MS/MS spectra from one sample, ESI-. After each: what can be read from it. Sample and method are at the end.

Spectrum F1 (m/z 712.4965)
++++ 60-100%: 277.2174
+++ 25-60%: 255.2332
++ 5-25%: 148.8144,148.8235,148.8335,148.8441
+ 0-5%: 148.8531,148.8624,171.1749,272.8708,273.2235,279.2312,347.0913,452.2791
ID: C39H71NO8P-; most likely C39H72NO8P as [M-H]-. No structure assigned. Class: Glycerophospholipids. Observed at 11.2 min. CE 30.
Fragment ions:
- m/z 255.2332 C16H31O2-
- m/z 277.2174 C18H29O2-

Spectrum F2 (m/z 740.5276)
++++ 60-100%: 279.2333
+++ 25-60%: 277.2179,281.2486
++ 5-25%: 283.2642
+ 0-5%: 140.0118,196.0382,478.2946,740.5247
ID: Level 3: PE 36:3 | C41H76NO8P | [M-H]-. Observed at 11.2 min. CE 30.
Fragment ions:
- m/z 277.2179 C18H29O2-
- m/z 279.2333 C18H31O2-
- m/z 281.2486 C18H33O2-
- m/z 283.2642 C18H35O2-
- m/z 740.5247 C41H75NO8P- (precursor)

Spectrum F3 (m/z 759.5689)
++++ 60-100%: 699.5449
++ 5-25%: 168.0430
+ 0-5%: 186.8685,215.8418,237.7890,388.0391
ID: Level 3: SM 35:2;O2 | C40H79N2O6P | [M+HCOO]-. Observed at 11.2 min. CE 30.
Fragment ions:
- m/z 168.0430 C4H11NO4P-
- m/z 699.5449 C39H76N2O6P- (loss of C2H4O2)

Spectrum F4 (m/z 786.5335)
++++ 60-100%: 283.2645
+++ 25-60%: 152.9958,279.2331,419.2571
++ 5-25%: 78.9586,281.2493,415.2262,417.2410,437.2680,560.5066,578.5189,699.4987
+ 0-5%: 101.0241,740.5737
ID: PS 36:2, C42H78NO10P, [M-H]-; phosphatidylserine by its class-specific fragments. Observed at 11.3 min. CE 30.
Fragment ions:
- m/z 78.9586 O3P-
- m/z 101.0241 C4H5O3-
- m/z 152.9958 C3H6O5P-
- m/z 279.2331 C18H31O2-
- m/z 281.2493 C18H33O2-
- m/z 283.2645 C18H35O2-
- m/z 417.2410 C21H38O6P-
- m/z 419.2571 C21H40O6P-
- m/z 437.2680 C21H42O7P-
- m/z 560.5066 C36H66NO3-
- m/z 699.4987 C39H72O8P- (loss of C3H5NO2)

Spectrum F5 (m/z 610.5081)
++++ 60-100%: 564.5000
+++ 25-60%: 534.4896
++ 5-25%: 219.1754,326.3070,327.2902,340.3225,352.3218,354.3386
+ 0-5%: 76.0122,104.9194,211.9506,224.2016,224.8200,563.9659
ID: The ion is C36H68NO6-. Observed at 11.3 min. CE 30.
Fragment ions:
- m/z 219.1754 C15H23O-
- m/z 224.2016 C14H26NO-
- m/z 326.3070 C20H40NO2-
- m/z 327.2902 C20H39O3-
- m/z 340.3225 C21H42NO2-
- m/z 352.3218 C22H42NO2-
- m/z 354.3386 C22H44NO2-
- m/z 534.4896 C34H64NO3- (loss of C2H4O3)
- m/z 564.5000 C35H66NO4- (loss of CH2O2)

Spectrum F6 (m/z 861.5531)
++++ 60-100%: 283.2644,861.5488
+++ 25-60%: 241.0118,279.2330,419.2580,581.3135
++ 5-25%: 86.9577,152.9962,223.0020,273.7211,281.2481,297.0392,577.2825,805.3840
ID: PI 18:0_18:2, C45H83O13P, [M-H]-; phosphatidylinositol by its class-specific fragments. Chain lengths come from the fragments; sn-positions and double-bond positions are open. Observed at 11.3 min. CE 30.
Fragment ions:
- m/z 152.9962 C3H6O5P-
- m/z 223.0020 C6H8O7P-
- m/z 241.0118 C6H10O8P-
- m/z 279.2330 C18H31O2-
- m/z 281.2481 C18H33O2-
- m/z 283.2644 C18H35O2-
- m/z 861.5488 C45H82O13P- (precursor)

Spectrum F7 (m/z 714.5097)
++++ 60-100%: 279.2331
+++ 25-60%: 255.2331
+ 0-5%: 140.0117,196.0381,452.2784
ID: phosphatidylethanolamine; PE 16:0_18:2; C39H74NO8P; [M-H]-. Chain lengths come from the fragments; sn-positions and double-bond positions are open. Observed at 11.3 min. CE 30.
Fragment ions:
- m/z 255.2331 C16H31O2-
- m/z 279.2331 C18H31O2-

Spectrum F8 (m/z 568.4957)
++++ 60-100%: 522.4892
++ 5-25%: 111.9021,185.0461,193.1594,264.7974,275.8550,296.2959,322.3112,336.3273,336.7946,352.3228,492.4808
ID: The ion is C34H66NO5-. Observed at 11.3 min. CE 30.
Fragment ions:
- m/z 185.0461 C8H9O5-
- m/z 193.1594 C13H21O-
- m/z 296.2959 C19H38NO-
- m/z 322.3112 C21H40NO-
- m/z 336.3273 C22H42NO-
- m/z 352.3228 C22H42NO2-
- m/z 492.4808 C32H62NO2- (loss of C2H4O3)
- m/z 522.4892 C33H64NO3- (loss of CH2O2)

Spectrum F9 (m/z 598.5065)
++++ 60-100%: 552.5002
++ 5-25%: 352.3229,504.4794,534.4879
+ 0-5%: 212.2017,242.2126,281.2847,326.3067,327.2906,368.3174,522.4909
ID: The ion is C35H68NO6-. Observed at 11.3 min. CE 30.
Fragment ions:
- m/z 327.2906 C20H39O3-
- m/z 352.3229 C22H42NO2-
- m/z 504.4794 C33H62NO2- (loss of C2H6O4)
- m/z 534.4879 C34H64NO3- (loss of CH2O2 + H2O)
- m/z 552.5002 C34H66NO4- (loss of CH2O2)

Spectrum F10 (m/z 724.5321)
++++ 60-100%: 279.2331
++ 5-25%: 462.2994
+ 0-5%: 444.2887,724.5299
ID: C41H75NO7P-; most likely C41H76NO7P as [M-H]-. No structure assigned. Observed at 11.3 min. CE 30.
Fragment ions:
- m/z 279.2331 C18H31O2-
- m/z 462.2994 C23H45NO6P-
- m/z 724.5299 C41H75NO7P- (precursor)

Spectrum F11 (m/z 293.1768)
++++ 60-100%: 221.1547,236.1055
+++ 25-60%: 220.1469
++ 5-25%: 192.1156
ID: Precursor ion composition C17H25O4-; no structure assigned. Observed at 11.3 min. CE 30.
Fragment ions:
- m/z 220.1469 C14H20O2-•
- m/z 221.1547 C14H21O2- (loss of C3H4O2)
- m/z 236.1055 C13H16O4-•

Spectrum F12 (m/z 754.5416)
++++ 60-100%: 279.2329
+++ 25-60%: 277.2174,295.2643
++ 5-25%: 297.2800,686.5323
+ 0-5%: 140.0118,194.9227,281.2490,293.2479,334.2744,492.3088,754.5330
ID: Lipid: PE 18:2_19:1 (C42H78NO8P, [M-H]-). Chain lengths come from the fragments; sn-positions and double-bond positions are open. Observed at 11.3 min. CE 30.
Fragment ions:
- m/z 277.2174 C18H29O2-
- m/z 279.2329 C18H31O2-
- m/z 295.2643 C19H35O2-
- m/z 297.2800 C19H37O2-
- m/z 754.5330 C42H77NO8P- (precursor)

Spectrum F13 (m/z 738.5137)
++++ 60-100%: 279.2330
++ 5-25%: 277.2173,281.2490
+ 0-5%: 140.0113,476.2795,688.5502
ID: C41H73NO8P-; most likely C41H74NO8P as [M-H]-. No structure assigned. Class: Glycerophospholipids. Observed at 11.3 min. CE 30.
Fragment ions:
- m/z 277.2173 C18H29O2-
- m/z 279.2330 C18H31O2-
- m/z 281.2490 C18H33O2-

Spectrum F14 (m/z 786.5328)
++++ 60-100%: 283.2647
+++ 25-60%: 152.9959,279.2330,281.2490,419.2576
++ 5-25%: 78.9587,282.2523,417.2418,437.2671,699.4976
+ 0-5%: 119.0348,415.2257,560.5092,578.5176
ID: Level 3: PS 36:2 | C42H78NO10P | [M-H]-. Sum composition; the individual chains are not resolved. Observed at 11.4 min. CE 30.
Fragment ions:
- m/z 78.9587 O3P-
- m/z 119.0348 C4H7O4-
- m/z 152.9959 C3H6O5P-
- m/z 279.2330 C18H31O2-
- m/z 281.2490 C18H33O2-
- m/z 283.2647 C18H35O2-
- m/z 415.2257 C21H36O6P-
- m/z 437.2671 C21H42O7P-
- m/z 578.5176 C36H68NO4-
- m/z 699.4976 C39H72O8P- (loss of C3H5NO2)

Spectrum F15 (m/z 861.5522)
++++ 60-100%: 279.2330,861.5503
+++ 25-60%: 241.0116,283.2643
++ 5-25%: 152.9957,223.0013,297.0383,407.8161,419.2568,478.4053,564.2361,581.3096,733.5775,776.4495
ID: PI 18:0_18:2, C45H83O13P, [M-H]-; phosphatidylinositol by its class-specific fragments. Observed at 11.4 min. CE 30.
Fragment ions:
- m/z 152.9957 C3H6O5P-
- m/z 223.0013 C6H8O7P-
- m/z 241.0116 C6H10O8P-
- m/z 279.2330 C18H31O2-
- m/z 283.2643 C18H35O2-
- m/z 297.0383 C9H14O9P-
- m/z 419.2568 C21H40O6P-
- m/z 478.4053 C30H54O4-•
- m/z 564.2361 C25H41O12P-•
- m/z 581.3096 C27H50O11P-
- m/z 776.4495 C39H69O13P-•
- m/z 861.5503 C45H82O13P- (precursor)

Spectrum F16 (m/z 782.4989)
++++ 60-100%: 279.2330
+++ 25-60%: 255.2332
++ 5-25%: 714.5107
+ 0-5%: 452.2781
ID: Unassigned. Observed at 11.4 min. CE 30.

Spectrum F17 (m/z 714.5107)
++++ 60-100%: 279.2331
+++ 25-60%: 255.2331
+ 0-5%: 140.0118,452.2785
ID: Fragments are those of a phosphatidylethanolamine. Mass fits PE 16:0_18:2, C39H74NO8P, as [M-H]-. Observed at 11.4 min. CE 30.
Fragment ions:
- m/z 255.2331 C16H31O2-
- m/z 279.2331 C18H31O2-

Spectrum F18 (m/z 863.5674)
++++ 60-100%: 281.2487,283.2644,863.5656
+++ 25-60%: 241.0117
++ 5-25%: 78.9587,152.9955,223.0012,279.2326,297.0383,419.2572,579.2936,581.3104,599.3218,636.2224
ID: Head-group and chain ions give phosphatidylinositol: PI 18:0_18:1, C45H85O13P, [M-H]-. Observed at 11.4 min. CE 30.
Fragment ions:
- m/z 78.9587 O3P-
- m/z 152.9955 C3H6O5P-
- m/z 223.0012 C6H8O7P-
- m/z 241.0117 C6H10O8P-
- m/z 279.2326 C18H31O2-
- m/z 281.2487 C18H33O2-
- m/z 283.2644 C18H35O2-
- m/z 297.0383 C9H14O9P-
- m/z 579.2936 C27H48O11P-
- m/z 581.3104 C27H50O11P-
- m/z 599.3218 C27H52O12P-
- m/z 863.5656 C45H84O13P- (precursor)

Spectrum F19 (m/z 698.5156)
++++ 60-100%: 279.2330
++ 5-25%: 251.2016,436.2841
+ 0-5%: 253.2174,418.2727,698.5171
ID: C39H73NO7P-; most likely C39H74NO7P as [M-H]-. No structure assigned. Observed at 11.4 min. CE 30.
Fragment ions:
- m/z 251.2016 C16H27O2-
- m/z 279.2330 C18H31O2-
- m/z 436.2841 C21H43NO6P-
- m/z 698.5171 C39H73NO7P- (precursor)

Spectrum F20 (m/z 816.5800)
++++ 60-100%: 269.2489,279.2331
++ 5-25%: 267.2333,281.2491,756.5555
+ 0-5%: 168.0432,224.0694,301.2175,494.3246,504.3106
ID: Level 3: PC 17:0_18:2 | C43H82NO8P | [M+HCOO]-. Observed at 11.4 min. CE 30.
Fragment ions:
- m/z 168.0432 C4H11NO4P-
- m/z 267.2333 C17H31O2-
- m/z 269.2489 C17H33O2-
- m/z 279.2331 C18H31O2-
- m/z 281.2491 C18H33O2-
- m/z 756.5555 C42H79NO8P- (loss of C2H4O2)

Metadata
Sample origin: Helicoverpa armigera
Mass spectrometer: Thermo Fusion Tribrid Orbitrap
Study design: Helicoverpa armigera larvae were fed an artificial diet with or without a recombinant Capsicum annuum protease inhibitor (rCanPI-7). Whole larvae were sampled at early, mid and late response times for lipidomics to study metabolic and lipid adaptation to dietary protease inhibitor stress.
Run details: material: whole larvae; method: negative mode; time: mid response (12-24 h); treatment: artificial diet (control); medium: artificial diet
Dataset: Metabolic and Lipidomic Trade-offs in Helicoverpa armigera: Dynamics Under Plant Protease Inhibitor-Induced Stress
